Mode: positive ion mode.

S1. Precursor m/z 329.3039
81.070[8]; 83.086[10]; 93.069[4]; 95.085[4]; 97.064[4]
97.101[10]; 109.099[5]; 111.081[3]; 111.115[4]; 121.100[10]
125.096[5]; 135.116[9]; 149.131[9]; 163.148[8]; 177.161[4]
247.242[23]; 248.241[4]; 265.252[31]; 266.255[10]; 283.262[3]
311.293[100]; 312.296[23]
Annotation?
C20H41O3+; most likely C20H40O3 as [M+H]+. No structure assigned. Class: Fatty Acyls. Retention time: 10.1 min.
Fragment ions: 81.070 C6H9+ | 83.086 C6H11+ | 95.085 C7H11+ | 97.101 C7H13+ | 111.115 C8H15+ | 121.100 C9H13+ | 125.096 C8H13O+ | 135.116 C10H15+ (loss of C10H26O3) | 163.148 C12H19+ (loss of C8H22O3) | 247.242 C18H31+ (loss of C2H10O3) | 265.252 C18H33O+ (loss of C2H8O2) | 311.293 C20H39O2+ (loss of H2O)
Candidates for C20H40O3 [M+H]+, with the chance of each: ethyl 12-hydroxyoctadecanoate, CCCCCCC(O)CCCCCCCCCCC(=O)OCC 0.09 | ethyl 10-hydroxyoctadecanoate, CCCCCCCCC(O)CCCCCCCCC(=O)OCC 0.07 | ethyl 9-hydroxyoctadecanoate, CCCCCCCCCC(O)CCCCCCCC(=O)OCC 0.06 | other 0.78

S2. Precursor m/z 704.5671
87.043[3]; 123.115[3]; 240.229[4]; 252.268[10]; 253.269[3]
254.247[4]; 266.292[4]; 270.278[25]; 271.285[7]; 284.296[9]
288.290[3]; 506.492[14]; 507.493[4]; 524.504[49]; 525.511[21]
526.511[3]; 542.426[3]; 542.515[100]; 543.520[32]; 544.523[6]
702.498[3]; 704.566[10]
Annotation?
C39H78NO9+; most likely C39H77NO9 as [M+H]+. No structure assigned. Class: Sphingolipids. Retention time: 11.4 min.
Fragment ions: 252.268 C17H34N+ | 270.278 C17H36NO+ | 506.492 C33H64NO2+ (loss of C6H14O7) | 524.504 C33H66NO3+ (loss of C6H12O6) | 542.515 C33H68NO4+ (loss of C6H10O5) | 704.566 precursor

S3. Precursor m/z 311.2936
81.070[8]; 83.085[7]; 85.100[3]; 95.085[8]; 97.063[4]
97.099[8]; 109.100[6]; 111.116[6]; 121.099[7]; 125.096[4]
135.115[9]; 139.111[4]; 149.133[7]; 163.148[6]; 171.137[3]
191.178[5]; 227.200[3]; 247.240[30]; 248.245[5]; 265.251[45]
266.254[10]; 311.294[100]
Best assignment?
C20H39O2+; most likely C20H38O2 as [M+H]+. No structure assigned. Class: Fatty Acyls. Retention time: 10.1 min.
Fragment ions: 81.070 C6H9+ | 83.085 C6H11+ | 85.100 C6H13+ | 95.085 C7H11+ | 109.100 C8H13+ | 111.116 C8H15+ | 125.096 C8H13O+ (loss of C12H26O) | 139.111 C9H15O+ (loss of C11H24O) | 163.148 C12H19+ (loss of C8H20O2) | 171.137 C10H19O2+ (loss of C10H20) | 227.200 C14H27O2+ (loss of C6H12) | 247.240 C18H31+ (loss of C2H8O2) | 265.251 C18H33O+ (loss of C2H6O) | 311.294 precursor

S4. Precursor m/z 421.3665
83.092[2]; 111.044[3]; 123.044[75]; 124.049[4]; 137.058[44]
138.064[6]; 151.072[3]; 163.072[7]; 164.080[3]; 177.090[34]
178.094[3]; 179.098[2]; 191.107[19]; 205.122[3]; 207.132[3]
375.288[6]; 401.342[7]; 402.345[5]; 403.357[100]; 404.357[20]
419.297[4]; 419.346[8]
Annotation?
C27H49O3+; most likely C27H48O3 as [M+H]+. No structure assigned. Class: Fatty Acyls. Retention time: 10.2 min.
Fragment ions: 123.044 C7H7O2+ | 177.090 C11H13O2+ | 403.357 C27H47O2+ (loss of H2O)

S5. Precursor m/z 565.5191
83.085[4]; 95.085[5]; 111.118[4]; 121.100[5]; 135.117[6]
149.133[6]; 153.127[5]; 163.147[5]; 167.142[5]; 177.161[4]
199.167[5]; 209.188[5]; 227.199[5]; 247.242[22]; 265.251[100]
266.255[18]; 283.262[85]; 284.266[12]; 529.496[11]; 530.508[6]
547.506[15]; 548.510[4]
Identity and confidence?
Ion formula C36H69O4+; adduct and structure open. Class: Fatty Acyls. Retention time: 10.2 min.
Fragment ions: 83.085 C6H11+ | 95.085 C7H11+ | 121.100 C9H13+ | 135.117 C10H15+ | 149.133 C11H17+ | 153.127 C10H17O+ | 163.147 C12H19+ | 167.142 C11H19O+ | 199.167 C12H23O2+ | 209.188 C14H25O+ | 227.199 C14H27O2+ | 247.242 C18H31+ | 265.251 C18H33O+ | 283.262 C18H35O2+ | 529.496 C36H65O2+ (loss of 2 H2O) | 547.506 C36H67O3+ (loss of H2O)

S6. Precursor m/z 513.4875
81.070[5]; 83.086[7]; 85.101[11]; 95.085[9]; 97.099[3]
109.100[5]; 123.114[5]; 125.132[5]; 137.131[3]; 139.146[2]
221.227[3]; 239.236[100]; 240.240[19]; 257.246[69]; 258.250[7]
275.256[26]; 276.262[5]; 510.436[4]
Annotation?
Ion formula C32H65O4+; adduct and structure open. Class: Fatty Acyls. Retention time: 10.1 min.
Fragment ions: 81.070 C6H9+ | 83.086 C6H11+ | 85.101 C6H13+ | 95.085 C7H11+ | 109.100 C8H13+ | 125.132 C9H17+ | 239.236 C16H31O+ | 257.246 C16H33O2+ | 275.256 C16H35O3+

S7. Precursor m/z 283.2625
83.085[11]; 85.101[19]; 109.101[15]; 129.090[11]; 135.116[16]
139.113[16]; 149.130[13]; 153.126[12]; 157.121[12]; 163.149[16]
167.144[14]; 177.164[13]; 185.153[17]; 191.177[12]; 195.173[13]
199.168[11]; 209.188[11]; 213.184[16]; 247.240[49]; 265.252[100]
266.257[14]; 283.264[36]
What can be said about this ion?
Ion formula C18H35O2+; adduct and structure open. Retention time: 10.2 min.
Fragment ions: 83.085 C6H11+ | 85.101 C6H13+ (loss of C12H22O2) | 109.101 C8H13+ (loss of C10H22O2) | 129.090 C7H13O2+ (loss of C11H22) | 135.116 C10H15+ (loss of C8H20O2) | 153.126 C10H17O+ (loss of C8H18O) | 157.121 C9H17O2+ (loss of C9H18) | 185.153 C11H21O2+ (loss of C7H14) | 195.173 C13H23O+ (loss of C5H12O) | 199.168 C12H23O2+ (loss of C6H12) | 209.188 C14H25O+ (loss of C4H10O) | 213.184 C13H25O2+ (loss of C5H10) | 247.240 C18H31+ (loss of 2 H2O) | 265.252 C18H33O+ (loss of H2O) | 283.264 precursor

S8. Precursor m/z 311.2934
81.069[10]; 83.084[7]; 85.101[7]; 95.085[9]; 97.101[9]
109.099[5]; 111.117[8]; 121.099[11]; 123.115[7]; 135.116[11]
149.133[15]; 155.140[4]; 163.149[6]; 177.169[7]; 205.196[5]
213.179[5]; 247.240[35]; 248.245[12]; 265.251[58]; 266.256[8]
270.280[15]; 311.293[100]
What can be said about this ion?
C20H39O2+; most likely C20H38O2 as [M+H]+. No structure assigned. Class: Fatty Acyls. Retention time: 10.0 min.
Fragment ions: 81.069 C6H9+ | 83.084 C6H11+ | 85.101 C6H13+ | 95.085 C7H11+ | 97.101 C7H13+ | 111.117 C8H15+ | 123.115 C9H15+ (loss of C11H24O2) | 135.116 C10H15+ (loss of C10H24O2) | 149.133 C11H17+ (loss of C9H22O2) | 247.240 C18H31+ (loss of C2H8O2) | 265.251 C18H33O+ (loss of C2H6O) | 311.293 precursor

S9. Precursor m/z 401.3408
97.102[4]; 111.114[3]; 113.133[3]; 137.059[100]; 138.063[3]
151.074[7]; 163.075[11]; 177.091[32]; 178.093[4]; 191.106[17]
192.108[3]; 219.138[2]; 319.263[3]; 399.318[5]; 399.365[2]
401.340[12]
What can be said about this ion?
Ion formula C27H45O2+; adduct and structure open. Class: Prenol lipids. Retention time: 10.0 min.
Fragment ions: 137.059 C8H9O2+ | 151.074 C9H11O2+ | 163.075 C10H11O2+ | 177.091 C11H13O2+ | 191.106 C12H15O2+ | 401.340 precursor
Candidates for C27H44O2 [M+H]+, with the chance of each: CC(=CCCC1(C)CCc2cc(O)cc(C)c2O1)CCCC(C)CCCC(C)C 0.30 | other 0.70

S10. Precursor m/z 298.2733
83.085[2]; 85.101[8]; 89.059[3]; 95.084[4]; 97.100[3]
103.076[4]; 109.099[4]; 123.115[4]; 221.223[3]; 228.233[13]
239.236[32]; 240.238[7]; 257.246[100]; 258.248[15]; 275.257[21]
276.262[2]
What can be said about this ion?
Ion formula C18H36NO2+; adduct and structure open. Retention time: 10.0 min.
Fragment ions: 85.101 C6H13+ | 95.084 C7H11+ | 103.076 C5H11O2+ (loss of C13H25N) | 239.236 C16H31O+ (loss of C2H5NO) | 257.246 C16H33O2+ (loss of C2H3N)

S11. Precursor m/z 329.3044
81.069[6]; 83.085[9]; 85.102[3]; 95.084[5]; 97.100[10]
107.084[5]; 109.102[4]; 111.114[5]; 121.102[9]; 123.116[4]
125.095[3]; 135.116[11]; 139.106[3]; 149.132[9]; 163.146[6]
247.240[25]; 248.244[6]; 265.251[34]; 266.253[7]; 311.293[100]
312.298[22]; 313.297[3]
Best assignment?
Level 3: related to the [M+H]+ ion of Methyl 12-hydroxyoctadecanoate, CCCCCCC(O)CCCCCCCCCCC(=O)OC, with +CH2 (+14.0157 Da). So [M+H]+ of C20H40O3. Reads as one more CH2 (methylated form or homolog). Treat the relationship as a lead only. Retention time: 10.1 min.
Fragment ions: 81.069 C6H9+ | 83.085 C6H11+ | 97.100 C7H13+ | 107.084 C8H11+ | 123.116 C9H15+ | 125.095 C8H13O+ | 135.116 C10H15+ (loss of C10H26O3) | 149.132 C11H17+ (loss of C9H24O3) | 247.240 C18H31+ (loss of C2H10O3) | 265.251 C18H33O+ (loss of C2H8O2) | 311.293 C20H39O2+ (loss of H2O)

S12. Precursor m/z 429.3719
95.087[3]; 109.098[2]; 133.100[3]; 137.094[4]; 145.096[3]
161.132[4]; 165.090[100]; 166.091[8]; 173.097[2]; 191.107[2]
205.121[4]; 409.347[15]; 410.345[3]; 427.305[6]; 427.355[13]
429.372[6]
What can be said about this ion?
Ion formula C29H49O2+; adduct and structure open. Retention time: 10.9 min.
Fragment ions: 165.090 C10H13O2+ | 205.121 C13H17O2+ | 429.372 precursor

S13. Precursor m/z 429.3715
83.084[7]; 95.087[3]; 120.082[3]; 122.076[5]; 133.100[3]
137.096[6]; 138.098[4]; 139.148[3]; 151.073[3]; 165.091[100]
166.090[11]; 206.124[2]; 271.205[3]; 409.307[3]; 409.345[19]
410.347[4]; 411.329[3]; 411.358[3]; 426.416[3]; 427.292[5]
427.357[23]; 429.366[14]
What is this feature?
Ion formula C29H49O2+; adduct and structure open. Retention time: 10.8 min.
Fragment ions: 137.096 C9H13O+ | 165.091 C10H13O2+ | 429.366 precursor

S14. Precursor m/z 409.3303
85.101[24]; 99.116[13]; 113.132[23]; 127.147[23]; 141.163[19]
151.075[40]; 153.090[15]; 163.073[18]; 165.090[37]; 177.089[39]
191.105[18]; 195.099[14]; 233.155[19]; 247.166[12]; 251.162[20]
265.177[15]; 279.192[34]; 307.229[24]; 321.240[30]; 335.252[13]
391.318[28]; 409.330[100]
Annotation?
Ion formula probably C25H45O4+. Retention time: 10.5 min.
Fragment ions: 85.101 C6H13+ | 99.116 C7H15+ | 113.132 C8H17+ | 127.147 C9H19+ | 141.163 C10H21+ | 151.075 C9H11O2+ | 153.090 C9H13O2+ | 165.090 C10H13O2+ | 177.089 C11H13O2+ | 191.105 C12H15O2+ | 251.162 C15H23O3+ (loss of C10H22O) | 321.240 C20H33O3+ (loss of C5H12O) | 391.318 C25H43O3+ (loss of H2O) | 409.330 precursor

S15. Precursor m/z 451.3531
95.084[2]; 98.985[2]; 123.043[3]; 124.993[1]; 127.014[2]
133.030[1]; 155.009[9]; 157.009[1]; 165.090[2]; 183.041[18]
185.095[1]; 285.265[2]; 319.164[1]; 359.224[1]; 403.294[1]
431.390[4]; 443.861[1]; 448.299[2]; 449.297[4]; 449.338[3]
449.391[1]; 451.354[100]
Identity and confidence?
Ion formula C29H48NaO2+; adduct and structure open. This ion alone may not settle the call. Retention time: 11.0 min.
Fragment ions: 95.084 C7H11+ | 123.043 C7H7O2+ | 127.014 C7H4NaO+ | 165.090 C10H13O2+ | 183.041 C10H8NaO2+ | 185.095 C13H13O+ | 451.354 precursor

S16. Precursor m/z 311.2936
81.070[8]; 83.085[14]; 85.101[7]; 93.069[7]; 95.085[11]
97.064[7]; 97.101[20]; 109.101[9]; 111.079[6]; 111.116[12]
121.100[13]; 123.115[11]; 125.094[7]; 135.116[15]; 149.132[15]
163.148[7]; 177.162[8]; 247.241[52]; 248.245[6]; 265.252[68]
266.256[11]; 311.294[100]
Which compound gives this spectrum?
Lipid FA 18:1 ethyl ester (C20H38O2, [M+H]+), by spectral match. Double-bond position and branching are not determined. Class: fatty acid ester. Co-elutes with S11, which gives this ion as a fragment: possibly formed in the source. Retention time: 10.1 min.
Fragment ions: 81.070 C6H9+ | 83.085 C6H11+ | 85.101 C6H13+ | 93.069 C7H9+ | 95.085 C7H11+ | 97.064 C6H9O+ | 97.101 C7H13+ | 109.101 C8H13+ | 111.079 C7H11O+ | 111.116 C8H15+ | 121.100 C9H13+ (loss of C11H26O2) | 135.116 C10H15+ (loss of C10H24O2) | 149.132 C11H17+ (loss of C9H22O2) | 163.148 C12H19+ (loss of C8H20O2) | 247.241 C18H31+ (loss of C2H8O2) | 265.252 C18H33O+ (loss of C2H6O) | 311.294 precursor

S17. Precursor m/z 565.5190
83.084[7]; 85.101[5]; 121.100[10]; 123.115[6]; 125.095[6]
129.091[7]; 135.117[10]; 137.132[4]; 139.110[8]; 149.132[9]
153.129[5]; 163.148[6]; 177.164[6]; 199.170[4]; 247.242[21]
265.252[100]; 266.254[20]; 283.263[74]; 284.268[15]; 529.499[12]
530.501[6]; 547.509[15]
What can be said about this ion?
Ion formula C36H69O4+; adduct and structure open. Class: Fatty Acyls. Retention time: 10.2 min.
Fragment ions: 83.084 C6H11+ | 85.101 C6H13+ | 121.100 C9H13+ | 125.095 C8H13O+ | 129.091 C7H13O2+ | 135.117 C10H15+ | 137.132 C10H17+ | 139.110 C9H15O+ | 149.132 C11H17+ | 163.148 C12H19+ | 247.242 C18H31+ | 265.252 C18H33O+ | 283.263 C18H35O2+ | 547.509 C36H67O3+ (loss of H2O)

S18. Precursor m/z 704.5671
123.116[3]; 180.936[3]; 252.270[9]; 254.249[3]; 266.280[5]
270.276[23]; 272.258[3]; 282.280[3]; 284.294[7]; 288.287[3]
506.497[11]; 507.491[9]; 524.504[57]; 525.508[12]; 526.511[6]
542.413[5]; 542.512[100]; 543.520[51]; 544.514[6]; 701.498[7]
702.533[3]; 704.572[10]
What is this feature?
C39H78NO9+; most likely C39H77NO9 as [M+H]+. No structure assigned. Class: Sphingolipids. Retention time: 11.5 min.
Fragment ions: 284.294 C18H38NO+ | 507.491 C37H63+ (loss of C2H15NO9) | 524.504 C33H66NO3+ (loss of C6H12O6) | 542.512 C33H68NO4+ (loss of C6H10O5)

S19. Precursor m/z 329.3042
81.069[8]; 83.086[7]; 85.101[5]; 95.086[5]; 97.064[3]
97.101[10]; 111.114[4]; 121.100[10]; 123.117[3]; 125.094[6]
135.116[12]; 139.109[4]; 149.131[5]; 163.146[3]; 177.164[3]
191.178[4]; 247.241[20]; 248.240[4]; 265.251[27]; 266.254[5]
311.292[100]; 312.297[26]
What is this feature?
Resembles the [M+H]+ spectrum of Methyl 12-hydroxyoctadecanoate (CCCCCCC(O)CCCCCCCCCCC(=O)OC, m/z 315.2894); the precursor differs by +CH2. That gives C20H40O3 ([M+H]+). Probably one more CH2 (methylated form or homolog); the site is not known. The link is tentative. Retention time: 10.1 min.
Fragment ions: 81.069 C6H9+ | 83.086 C6H11+ | 85.101 C6H13+ | 95.086 C7H11+ | 97.064 C6H9O+ | 97.101 C7H13+ | 121.100 C9H13+ | 135.116 C10H15+ (loss of C10H26O3) | 149.131 C11H17+ (loss of C9H24O3) | 177.164 C13H21+ (loss of C7H20O3) | 247.241 C18H31+ (loss of C2H10O3) | 265.251 C18H33O+ (loss of C2H8O2) | 311.292 C20H39O2+ (loss of H2O)

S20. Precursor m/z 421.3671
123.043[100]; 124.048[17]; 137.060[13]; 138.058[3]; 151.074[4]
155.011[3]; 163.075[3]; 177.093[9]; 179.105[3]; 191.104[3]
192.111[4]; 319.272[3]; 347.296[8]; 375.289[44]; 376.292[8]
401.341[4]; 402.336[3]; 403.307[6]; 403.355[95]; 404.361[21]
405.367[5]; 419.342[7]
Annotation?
C27H49O3+; most likely C27H48O3 as [M+H]+. No structure assigned. Retention time: 10.2 min.
Fragment ions: 123.043 C7H7O2+ | 151.074 C9H11O2+ | 403.355 C27H47O2+ (loss of H2O)

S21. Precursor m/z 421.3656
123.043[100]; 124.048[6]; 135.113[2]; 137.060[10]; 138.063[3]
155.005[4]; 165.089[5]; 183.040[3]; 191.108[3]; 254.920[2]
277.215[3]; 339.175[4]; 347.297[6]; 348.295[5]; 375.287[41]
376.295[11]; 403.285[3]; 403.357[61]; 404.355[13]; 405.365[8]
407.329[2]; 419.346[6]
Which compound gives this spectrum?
C27H49O3+; most likely C27H48O3 as [M+H]+. No structure assigned. Retention time: 10.3 min.
Fragment ions: 123.043 C7H7O2+ | 137.060 C8H9O2+ | 403.357 C27H47O2+ (loss of H2O)

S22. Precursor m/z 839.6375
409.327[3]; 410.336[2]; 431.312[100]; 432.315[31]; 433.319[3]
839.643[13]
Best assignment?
No confident match or formula. Retention time: 10.5 min.

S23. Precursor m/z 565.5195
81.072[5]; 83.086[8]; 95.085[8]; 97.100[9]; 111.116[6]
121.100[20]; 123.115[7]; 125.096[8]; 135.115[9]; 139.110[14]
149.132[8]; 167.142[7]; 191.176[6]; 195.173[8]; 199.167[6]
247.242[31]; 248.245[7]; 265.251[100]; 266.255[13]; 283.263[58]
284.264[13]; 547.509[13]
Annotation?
Ion formula C36H69O4+; adduct and structure open. Retention time: 10.2 min.
Fragment ions: 83.086 C6H11+ | 95.085 C7H11+ | 97.100 C7H13+ | 111.116 C8H15+ | 121.100 C9H13+ | 125.096 C8H13O+ | 149.132 C11H17+ | 167.142 C11H19O+ | 195.173 C13H23O+ | 199.167 C12H23O2+ | 265.251 C18H33O+ | 283.263 C18H35O2+ | 547.509 C36H67O3+ (loss of H2O)

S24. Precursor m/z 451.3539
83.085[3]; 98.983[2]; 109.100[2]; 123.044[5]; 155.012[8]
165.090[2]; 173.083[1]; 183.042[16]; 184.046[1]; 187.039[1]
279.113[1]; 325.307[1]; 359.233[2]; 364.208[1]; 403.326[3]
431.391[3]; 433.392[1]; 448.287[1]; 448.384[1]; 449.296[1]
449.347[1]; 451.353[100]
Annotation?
Ion formula C29H48NaO2+; adduct and structure open. This ion alone may not settle the call. Retention time: 11.0 min.
Fragment ions: 83.085 C6H11+ | 109.100 C8H13+ | 123.044 C7H7O2+ | 165.090 C10H13O2+ | 183.042 C10H8NaO2+ | 325.307 C21H41O2+ (loss of C8H7Na) | 451.353 precursor

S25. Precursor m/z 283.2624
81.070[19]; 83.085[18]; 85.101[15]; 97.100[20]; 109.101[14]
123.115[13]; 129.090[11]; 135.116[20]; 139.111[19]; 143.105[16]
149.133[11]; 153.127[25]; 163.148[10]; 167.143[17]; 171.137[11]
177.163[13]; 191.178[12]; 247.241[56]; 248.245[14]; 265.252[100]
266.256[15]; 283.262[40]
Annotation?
Ion formula C18H35O2+; adduct and structure open. Retention time: 10.2 min.
Fragment ions: 81.070 C6H9+ | 83.085 C6H11+ | 85.101 C6H13+ (loss of C12H22O2) | 97.100 C7H13+ (loss of C11H22O2) | 109.101 C8H13+ (loss of C10H22O2) | 129.090 C7H13O2+ (loss of C11H22) | 135.116 C10H15+ (loss of C8H20O2) | 139.111 C9H15O+ (loss of C9H20O) | 149.133 C11H17+ (loss of C7H18O2) | 153.127 C10H17O+ (loss of C8H18O) | 171.137 C10H19O2+ (loss of C8H16) | 247.241 C18H31+ (loss of 2 H2O) | 265.252 C18H33O+ (loss of H2O) | 283.262 precursor

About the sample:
Sample origin: Mus musculus
Acquired on: maXis
Material: feces
Treatment: Streptococcus with saline
Project: CalTech murine model autism study
MassIVE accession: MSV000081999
